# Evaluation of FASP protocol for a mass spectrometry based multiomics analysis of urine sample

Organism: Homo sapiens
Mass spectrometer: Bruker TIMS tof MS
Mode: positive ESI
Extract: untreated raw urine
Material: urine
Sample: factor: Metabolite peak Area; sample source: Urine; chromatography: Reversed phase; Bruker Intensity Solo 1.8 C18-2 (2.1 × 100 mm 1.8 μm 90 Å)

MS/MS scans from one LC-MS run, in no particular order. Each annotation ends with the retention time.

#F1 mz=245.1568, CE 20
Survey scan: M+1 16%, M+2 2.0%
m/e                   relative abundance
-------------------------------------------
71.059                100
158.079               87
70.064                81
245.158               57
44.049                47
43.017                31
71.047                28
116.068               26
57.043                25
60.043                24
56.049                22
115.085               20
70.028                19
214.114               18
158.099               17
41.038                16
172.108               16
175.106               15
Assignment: Likely formula C10H20N4O3 ([M+H]+, ion C10H21N4O3+). Likely class: Carboxylic acids and derivatives. Eluted at 4.16 min.
Peak formulas, by exact mass: 41.038 C3H5+ | 43.017 C2H3O+ | 44.049 C2H6N+ | 56.049 C3H6N+ | 57.043 C2H5N2+ | 60.043 C2H6NO+ | 70.028 C3H4NO+ | 70.064 C4H8N+ | 71.059 C3H7N2+ | 115.085 C5H11N2O+ | 172.108 C7H14N3O2+ (loss of C3H7NO) | 175.106 C7H15N2O3+ (loss of C3H6N2) | 245.158 C10H21N4O3+ (precursor)
Possible structures for C10H20N4O3 [M+H]+ (probability): 21% CN=C(NC)NCCCC(NC(C)=O)C(=O)O (in silico) | 79% something else

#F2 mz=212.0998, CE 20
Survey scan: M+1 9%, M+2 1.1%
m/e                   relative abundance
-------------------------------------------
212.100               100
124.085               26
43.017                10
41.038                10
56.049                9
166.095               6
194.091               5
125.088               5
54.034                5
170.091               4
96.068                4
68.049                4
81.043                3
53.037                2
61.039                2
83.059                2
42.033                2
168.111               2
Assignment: Likely formula C9H13N3O3 ([M+H]+, ion C9H14N3O3+). Eluted at 1.43 min.
Peak formulas, by exact mass: 41.038 C3H5+ | 42.033 C2H4N+ | 43.017 C2H3O+ | 53.037 C4H5+ | 54.034 C3H4N+ | 56.049 C3H6N+ | 68.049 C4H6N+ | 81.043 C4H5N2+ | 83.059 C4H7N2+ | 124.085 C6H10N3+ (loss of C3H4O3) | 166.095 C8H12N3O+ (loss of CH2O2) | 168.111 C8H14N3O+ (loss of CO2) | 170.091 C7H12N3O2+ (loss of C2H2O) | 194.091 C9H12N3O2+ (loss of H2O) | 212.100 C9H14N3O3+ (precursor)

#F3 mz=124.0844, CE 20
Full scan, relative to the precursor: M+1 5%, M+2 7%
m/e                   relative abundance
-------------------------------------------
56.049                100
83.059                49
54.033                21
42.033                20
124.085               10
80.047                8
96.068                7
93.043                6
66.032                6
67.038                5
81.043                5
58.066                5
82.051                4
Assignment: The ion is C6H10N3+. Eluted at 1.47 min.
Peak formulas, by exact mass: 42.033 C2H4N+ (loss of C4H6N2) | 54.033 C3H4N+ (loss of C3H6N2) | 56.049 C3H6N+ (loss of C3H4N2) | 58.066 C3H8N+ (loss of C3H2N2) | 66.032 C4H4N+ (loss of C2H6N2) | 81.043 C4H5N2+ (loss of C2H5N) | 83.059 C4H7N2+ (loss of C2H3N) | 93.043 C5H5N2+ (loss of CH5N) | 124.085 C6H10N3+ (precursor)

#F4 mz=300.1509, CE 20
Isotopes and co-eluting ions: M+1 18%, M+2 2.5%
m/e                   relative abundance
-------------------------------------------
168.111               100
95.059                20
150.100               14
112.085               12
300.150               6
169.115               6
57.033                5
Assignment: Likely formula C13H21N3O5 ([M+H]+, ion C13H22N3O5+). Eluted at 3.53 min.
Peak formulas, by exact mass: 57.033 C3H5O+ | 95.059 C5H7N2+ | 112.085 C5H10N3+ | 168.111 C8H14N3O+
Possible structures for C13H21N3O5 [M+H]+ (probability): 35% CCC(=O)NCCc1cn(C2OC(CO)C(O)C2O)cn1 | 65% something else

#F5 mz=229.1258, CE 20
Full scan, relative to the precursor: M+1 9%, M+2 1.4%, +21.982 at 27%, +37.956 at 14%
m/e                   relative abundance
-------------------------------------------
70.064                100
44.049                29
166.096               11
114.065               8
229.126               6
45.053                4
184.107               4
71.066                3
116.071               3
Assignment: Likely formula C9H16N4O3 ([M+H]+, ion C9H17N4O3+). Eluted at 1.26 min.
Peak formulas, by exact mass: 44.049 C2H6N+ | 70.064 C4H8N+ | 114.065 C4H8N3O+ | 166.096 C8H12N3O+ (loss of CH5NO2) | 229.126 C9H17N4O3+ (precursor)
Possible structures for C9H16N4O3 [M+H]+ (probability): 23% CC1NC(=NCCCC(N)C(=O)O)N=C1O | 5% CN1CC(=O)NC1=NCCCC(N)C(=O)O (in silico) | 4% CC1N=C(NC(CCCN)C(=O)O)NC1=O | 68% something else

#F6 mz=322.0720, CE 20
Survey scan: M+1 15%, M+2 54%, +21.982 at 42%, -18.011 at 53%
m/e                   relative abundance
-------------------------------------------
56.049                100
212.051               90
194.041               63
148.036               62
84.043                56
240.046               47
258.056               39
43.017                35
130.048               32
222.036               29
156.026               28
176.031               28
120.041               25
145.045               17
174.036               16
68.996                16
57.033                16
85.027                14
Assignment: Likely formula C11H15NO10 ([M+H]+, ion C11H16NO10+). Likely class: Carboxylic acids and derivatives. Eluted at 3.54 min.
Peak formulas, by exact mass: 43.017 C2H3O+ | 56.049 C3H6N+ | 57.033 C3H5O+ | 68.996 C3HO2+ | 84.043 C4H6NO+ | 85.027 C4H5O2+ | 130.048 C5H8NO3+ | 176.031 C9H6NO3+
Possible structures for C11H15NO10 [M+H]+ (probability): 10% O=C(O)CCC(NC(=O)CC(O)(CC(=O)O)C(=O)O)C(=O)O | 7% O=C(O)CCC(NC(=O)C(O)(CC(=O)O)CC(=O)O)C(=O)O | 83% something else

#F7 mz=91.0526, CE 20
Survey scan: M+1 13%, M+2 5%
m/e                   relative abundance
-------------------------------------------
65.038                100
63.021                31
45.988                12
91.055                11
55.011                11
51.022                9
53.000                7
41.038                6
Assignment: The ion is C7H7+. Eluted at 2.95 min.
Peak formulas, by exact mass: 41.038 C3H5+ (loss of C4H2) | 51.022 C4H3+ (loss of C3H4) | 63.021 C5H3+ (loss of C2H4) | 65.038 C5H5+ (loss of C2H2) | 91.055 C7H7+ (precursor)

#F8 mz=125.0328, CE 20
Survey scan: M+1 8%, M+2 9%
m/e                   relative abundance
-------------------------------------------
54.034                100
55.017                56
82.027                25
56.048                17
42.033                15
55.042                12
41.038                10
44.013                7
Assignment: The ion is C5H5N2O2+. Eluted at 1.86 min.
Peak formulas, by exact mass: 41.038 C3H5+ (loss of C2N2O2) | 42.033 C2H4N+ (loss of C3HNO2) | 44.013 CH2NO+ (loss of C4H3NO) | 54.034 C3H4N+ (loss of C2HNO2) | 55.017 C3H3O+ (loss of C2H2N2O) | 82.027 C4H4NO+ (loss of HNCO)

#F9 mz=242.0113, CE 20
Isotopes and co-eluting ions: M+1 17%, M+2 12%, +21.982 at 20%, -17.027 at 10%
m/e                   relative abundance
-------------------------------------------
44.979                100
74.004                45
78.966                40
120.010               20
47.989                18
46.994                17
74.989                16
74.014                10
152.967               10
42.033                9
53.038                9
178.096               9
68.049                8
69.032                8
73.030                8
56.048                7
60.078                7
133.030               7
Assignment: Likely formula C6H11NO5S2 ([M+H]+, ion C6H12NO5S2+). Likely class: Carboxylic acids and derivatives. Eluted at 1.64 min.
Peak formulas, by exact mass: 42.033 C2H4N+ | 44.979 CHS+ | 46.994 CH3S+ | 53.038 C4H5+ | 56.048 C3H6N+ | 68.049 C4H6N+ | 69.032 C4H5O+ | 73.030 C3H5O2+ | 74.989 C2H3OS+ | 78.966 CH3S2+ | 120.010 C3H6NO2S+ | 133.030 C5H9O2S+ | 152.967 C3H5O3S2+ (loss of C3H7NO2)
Possible structures for C6H11NO5S2 [M+H]+ (probability): 33% 3-Mercaptolactate-cysteine disulfide, NC(CSSCC(O)C(=O)O)C(=O)O | 67% something else

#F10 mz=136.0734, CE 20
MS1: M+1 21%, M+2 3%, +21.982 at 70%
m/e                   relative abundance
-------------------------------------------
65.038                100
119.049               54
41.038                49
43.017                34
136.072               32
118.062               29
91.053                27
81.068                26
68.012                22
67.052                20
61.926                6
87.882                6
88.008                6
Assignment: Best ion formula, uncertain: C8H10NO+. Eluted at 4.45 min.
Peak formulas, by exact mass: 41.038 C3H5+ (loss of C5H5NO) | 43.017 C2H3O+ (loss of C6H7N) | 65.038 C5H5+ (loss of C3H5NO) | 68.012 C3H2NO+ (loss of C5H8) | 81.068 C6H9+ (loss of C2HNO) | 91.053 C7H7+ (loss of CH3NO) | 119.049 C8H7O+ (loss of NH3)

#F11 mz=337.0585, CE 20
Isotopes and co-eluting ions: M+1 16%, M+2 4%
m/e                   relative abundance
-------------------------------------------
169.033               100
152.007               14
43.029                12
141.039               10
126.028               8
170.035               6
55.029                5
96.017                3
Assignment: The ion is C10H9N8O6+. Eluted at 2.20 min.
Peak formulas, by exact mass: 55.029 C2H3N2+

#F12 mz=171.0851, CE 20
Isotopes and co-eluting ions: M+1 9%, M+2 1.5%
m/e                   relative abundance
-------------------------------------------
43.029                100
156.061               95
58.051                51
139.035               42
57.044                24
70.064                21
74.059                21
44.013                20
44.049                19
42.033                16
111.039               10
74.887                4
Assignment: The ion is C6H11N4O2+. Eluted at 3.86 min.
Peak formulas, by exact mass: 42.033 C2H4N+ | 44.013 CH2NO+ | 44.049 C2H6N+ | 57.044 C2H5N2+ | 70.064 C4H8N+ | 74.059 C3H8NO+ (loss of C3H3N3O)

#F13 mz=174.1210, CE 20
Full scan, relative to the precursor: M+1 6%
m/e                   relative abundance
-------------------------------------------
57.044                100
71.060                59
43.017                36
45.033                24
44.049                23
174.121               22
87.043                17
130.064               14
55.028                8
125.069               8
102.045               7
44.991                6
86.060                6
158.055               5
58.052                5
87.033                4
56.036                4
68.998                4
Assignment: The ion is C7H16N3O2+. Eluted at 4.21 min.
Peak formulas, by exact mass: 43.017 C2H3O+ | 44.049 C2H6N+ | 45.033 C2H5O+ | 55.028 C2H3N2+ | 57.044 C2H5N2+ | 71.060 C3H7N2+ | 86.060 C4H8NO+ (loss of C3H8N2O) | 87.043 C4H7O2+ (loss of C3H9N3) | 125.069 C6H9N2O+ (loss of CH7NO) | 174.121 C7H16N3O2+ (precursor)

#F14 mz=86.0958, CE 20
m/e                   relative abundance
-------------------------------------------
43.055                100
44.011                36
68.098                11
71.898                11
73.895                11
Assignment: The ion is C5H12N+. Eluted at 2.78 min.
Peak formulas, by exact mass: 43.055 C3H7+ (loss of C2H5N)

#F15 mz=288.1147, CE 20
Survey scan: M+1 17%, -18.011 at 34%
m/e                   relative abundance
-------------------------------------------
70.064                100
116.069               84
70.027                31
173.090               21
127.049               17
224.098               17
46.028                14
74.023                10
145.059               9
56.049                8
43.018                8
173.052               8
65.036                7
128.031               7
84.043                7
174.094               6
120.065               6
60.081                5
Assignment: Likely formula C11H17N3O6 ([M+H]+, ion C11H18N3O6+). Eluted at 3.20 min.
Peak formulas, by exact mass: 43.018 C2H3O+ | 46.028 CH4NO+ | 56.049 C3H6N+ | 60.081 C3H10N+ | 70.027 C3H4NO+ | 70.064 C4H8N+ | 74.023 C2H4NO2+ | 84.043 C4H6NO+ | 116.069 C5H10NO2+ | 120.065 C4H10NO3+ | 127.049 C5H7N2O2+ | 145.059 C5H9N2O3+ | 173.090 C7H13N2O3+
Possible structures for C11H17N3O6 [M+H]+ (probability): 22% Asp-Gly-Pro, NC(CC(=O)O)C(=O)NCC(=O)N1CCCC1C(=O)O | 14% NC(CC(=O)NCC(=O)N1CCCC1C(=O)O)C(=O)O (in silico) | 64% something else

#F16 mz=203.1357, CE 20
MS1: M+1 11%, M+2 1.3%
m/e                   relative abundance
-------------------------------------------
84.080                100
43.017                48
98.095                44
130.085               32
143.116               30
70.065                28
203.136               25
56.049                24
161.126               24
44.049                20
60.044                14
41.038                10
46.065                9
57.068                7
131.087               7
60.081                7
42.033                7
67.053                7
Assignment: Likely formula C9H18N2O3 ([M+H]+, ion C9H19N2O3+). Likely class: Carboxylic acids and derivatives. Eluted at 1.49 min.
Peak formulas, by exact mass: 41.038 C3H5+ | 42.033 C2H4N+ | 43.017 C2H3O+ | 44.049 C2H6N+ | 46.065 C2H8N+ | 56.049 C3H6N+ | 57.068 C4H9+ | 60.044 C2H6NO+ | 60.081 C3H10N+ | 67.053 C5H7+ | 70.065 C4H8N+ | 84.080 C5H10N+ | 98.095 C6H12N+ | 130.085 C6H12NO2+ (loss of C3H7NO) | 143.116 C7H15N2O+ (loss of C2H4O2) | 203.136 C9H19N2O3+ (precursor)
Possible structures for C9H18N2O3 [M+H]+ (probability): 21% N2-acetyl,N6-methyllysine, CNCCCCC(NC(C)=O)C(=O)O | 79% something else

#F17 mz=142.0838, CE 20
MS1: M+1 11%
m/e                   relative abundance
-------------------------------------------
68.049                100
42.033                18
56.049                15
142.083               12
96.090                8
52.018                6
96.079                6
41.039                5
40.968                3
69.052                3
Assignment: Likely formula C7H11NO2 ([M+H]+, ion C7H12NO2+). Likely class: Carboxylic acids and derivatives. Eluted at 1.83 min.
Peak formulas, by exact mass: 41.039 C3H5+ | 42.033 C2H4N+ | 52.018 C3H2N+ (loss of C4H10O2) | 56.049 C3H6N+ (loss of C4H6O2) | 68.049 C4H6N+ (loss of C3H6O2) | 96.079 C6H10N+ (loss of CH2O2)

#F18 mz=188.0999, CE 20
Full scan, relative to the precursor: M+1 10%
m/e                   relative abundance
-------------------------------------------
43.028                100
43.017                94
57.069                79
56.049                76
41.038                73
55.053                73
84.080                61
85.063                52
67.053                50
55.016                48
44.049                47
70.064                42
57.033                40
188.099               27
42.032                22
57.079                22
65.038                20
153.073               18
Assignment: Likely formula C7H13N3O3 ([M+H]+, ion C7H14N3O3+). Eluted at 2.11 min.
Peak formulas, by exact mass: 41.038 C3H5+ | 42.032 C2H4N+ | 43.017 C2H3O+ | 44.049 C2H6N+ | 55.053 C4H7+ | 56.049 C3H6N+ | 57.033 C3H5O+ | 57.069 C4H9+ | 65.038 C5H5+ | 67.053 C5H7+ | 70.064 C4H8N+ | 84.080 C5H10N+
Possible structures for C7H13N3O3 [M+H]+ (probability): 22% 6-(diaminomethylideneamino)-2-oxohexanoic acid, NC(N)=NCCCCC(=O)C(=O)O | 14% 5-guanidino-3-methyl-2-oxopentanoic acid, CC(CCNC(=N)N)C(=O)C(=O)O | 64% something else

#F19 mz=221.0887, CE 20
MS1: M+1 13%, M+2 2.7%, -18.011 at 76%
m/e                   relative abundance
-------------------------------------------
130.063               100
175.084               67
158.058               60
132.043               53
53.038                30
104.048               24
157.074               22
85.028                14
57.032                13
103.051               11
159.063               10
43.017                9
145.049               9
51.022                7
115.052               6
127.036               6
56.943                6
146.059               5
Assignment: Likely formula C11H12N2O3 ([M+H]+, ion C11H13N2O3+). Eluted at 4.45 min.
Peak formulas, by exact mass: 43.017 C2H3O+ | 51.022 C4H3+ | 53.038 C4H5+ | 57.032 C3H5O+ | 85.028 C4H5O2+ | 103.051 C3H7N2O2+ | 104.048 C7H6N+ | 115.052 C4H7N2O2+ | 130.063 C9H8N+ (loss of C2H5NO3) | 132.043 C8H6NO+ (loss of C3H7NO2) | 146.059 C9H8NO+ (loss of C2H5NO2) | 157.074 C10H9N2+ (loss of CH2O2 + H2O) | 158.058 C10H8NO+ (loss of CH5NO2) | 175.084 C10H11N2O+ (loss of CH2O2)
Possible structures for C11H12N2O3 [M+H]+ (probability): 39% Oxindolylalanine, NC(CC1C(=O)Nc2ccccc21)C(=O)O | 5% 2-amino-3-(3-hydroxyindol-3-yl)propanoic acid, NC(CC1(O)C=Nc2ccccc21)C(=O)O | 4% 2-(3-amino-2-oxo-3,4-dihydro-1H-quinolin-4-yl)acetic acid, NC1C(=O)Nc2ccccc2C1CC(=O)O | 3% NC1CC2(O)C(O)c3ccccc3N2C1=O (in silico) | 49% something else

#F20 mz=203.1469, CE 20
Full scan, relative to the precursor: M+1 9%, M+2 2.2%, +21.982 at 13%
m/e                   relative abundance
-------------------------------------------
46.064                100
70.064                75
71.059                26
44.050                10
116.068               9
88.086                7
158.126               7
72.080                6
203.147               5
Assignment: Likely formula C8H18N4O2 ([M+H]+, ion C8H19N4O2+). Likely class: Carboxylic acids and derivatives. Eluted at 1.21 min.
Peak formulas, by exact mass: 44.050 C2H6N+ | 46.064 C2H8N+ | 70.064 C4H8N+ | 71.059 C3H7N2+ | 72.080 C4H10N+ | 88.086 C3H10N3+ | 203.147 C8H19N4O2+ (precursor)

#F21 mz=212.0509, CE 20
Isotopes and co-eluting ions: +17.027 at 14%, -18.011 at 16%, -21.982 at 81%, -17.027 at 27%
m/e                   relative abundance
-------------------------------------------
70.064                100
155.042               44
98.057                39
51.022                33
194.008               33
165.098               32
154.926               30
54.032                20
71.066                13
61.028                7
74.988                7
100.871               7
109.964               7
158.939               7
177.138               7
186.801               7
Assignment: The ion is C7H11NNaO5+. Likely class: Carboxylic acids and derivatives. Another ion of the same compound would help confirm this. Eluted at 2.78 min.
Peak formulas, by exact mass: 51.022 C4H3+ | 61.028 C2H5O2+ | 70.064 C4H8N+ | 98.057 C3H9NNaO+

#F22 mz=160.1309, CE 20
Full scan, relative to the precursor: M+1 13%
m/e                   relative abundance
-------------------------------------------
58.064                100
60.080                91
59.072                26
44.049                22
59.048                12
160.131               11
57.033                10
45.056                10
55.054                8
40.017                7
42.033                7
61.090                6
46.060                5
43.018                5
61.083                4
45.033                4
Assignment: The ion is C8H18NO2+. Likely class: Carboxylic acids and derivatives. Eluted at 2.22 min.
Peak formulas, by exact mass: 40.017 C2H2N+ | 42.033 C2H4N+ | 43.018 C2H3O+ | 44.049 C2H6N+ | 55.054 C4H7+ | 57.033 C3H5O+ | 58.064 C3H8N+ | 59.048 C3H7O+ | 60.080 C3H10N+ | 160.131 C8H18NO2+ (precursor)

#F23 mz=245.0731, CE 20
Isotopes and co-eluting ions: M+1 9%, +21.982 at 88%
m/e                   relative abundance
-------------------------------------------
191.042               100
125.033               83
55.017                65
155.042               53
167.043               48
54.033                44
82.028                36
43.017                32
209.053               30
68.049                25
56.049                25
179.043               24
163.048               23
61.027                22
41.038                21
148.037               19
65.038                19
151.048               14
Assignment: Likely formula C9H12N2O6 ([M+H]+, ion C9H13N2O6+). Eluted at 1.81 min.
Peak formulas, by exact mass: 41.038 C3H5+ | 43.017 C2H3O+ | 54.033 C3H4N+ | 55.017 C3H3O+ | 56.049 C3H6N+ | 61.027 C2H5O2+ | 65.038 C5H5+ | 68.049 C4H6N+ | 82.028 C4H4NO+ | 125.033 C5H5N2O2+ | 148.037 C8H6NO2+ (loss of CH7NO4) | 151.048 C7H7N2O2+ (loss of C2H6O4) | 163.048 C8H7N2O2+ (loss of CH6O4) | 167.043 C7H7N2O3+ (loss of C2H6O3) | 179.043 C8H7N2O3+ (loss of CH6O3) | 191.042 C9H7N2O3+ (loss of 3 H2O) | 209.053 C9H9N2O4+ (loss of 2 H2O)
Possible structures for C9H12N2O6 [M+H]+ (probability): 35% Pseudouridine, O=c1[nH]cc(C2OC(CO)C(O)C2O)c(=O)[nH]1 | 7% 5-(3,4,5-trihydroxyoxan-2-yl)-1H-pyrimidine-2,4-dione, O=c1[nH]cc(C2OCC(O)C(O)C2O)c(=O)[nH]1 | 5% O=C1C=NC(C2OC(CO)C(O)C2O)C(=O)N1 | 4% O=C1N=NC=C1C1OC(CO)C(O)C(O)C1O | 3% O=c1cc(C2OC(CO)C(O)C2O)[nH]c(=O)[nH]1 | 46% something else

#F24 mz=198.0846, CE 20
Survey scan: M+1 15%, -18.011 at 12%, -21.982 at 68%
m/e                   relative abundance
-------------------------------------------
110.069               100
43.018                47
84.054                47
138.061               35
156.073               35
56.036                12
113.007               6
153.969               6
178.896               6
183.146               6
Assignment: Likely formula C6H13N3O3 ([M+Na]+, ion C6H13N3NaO3+). Another ion of the same compound would help confirm this. Eluted at 1.38 min.
Peak formulas, by exact mass: 43.018 C2H3O+ | 138.061 C4H9N3NaO+ (loss of C2H4O2) | 156.073 C4H11N3NaO2+ (loss of C2H2O)

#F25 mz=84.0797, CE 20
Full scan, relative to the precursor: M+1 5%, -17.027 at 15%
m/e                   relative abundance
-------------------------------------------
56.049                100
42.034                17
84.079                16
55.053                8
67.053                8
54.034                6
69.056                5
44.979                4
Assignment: The ion is C5H10N+. Possibly formed in the source. Eluted at 1.56 min.
Peak formulas, by exact mass: 42.034 C2H4N+ (loss of C3H6) | 54.034 C3H4N+ (loss of C2H6) | 55.053 C4H7+ (loss of CH3N) | 56.049 C3H6N+ (loss of C2H4) | 67.053 C5H7+ (loss of NH3) | 84.079 C5H10N+ (precursor)
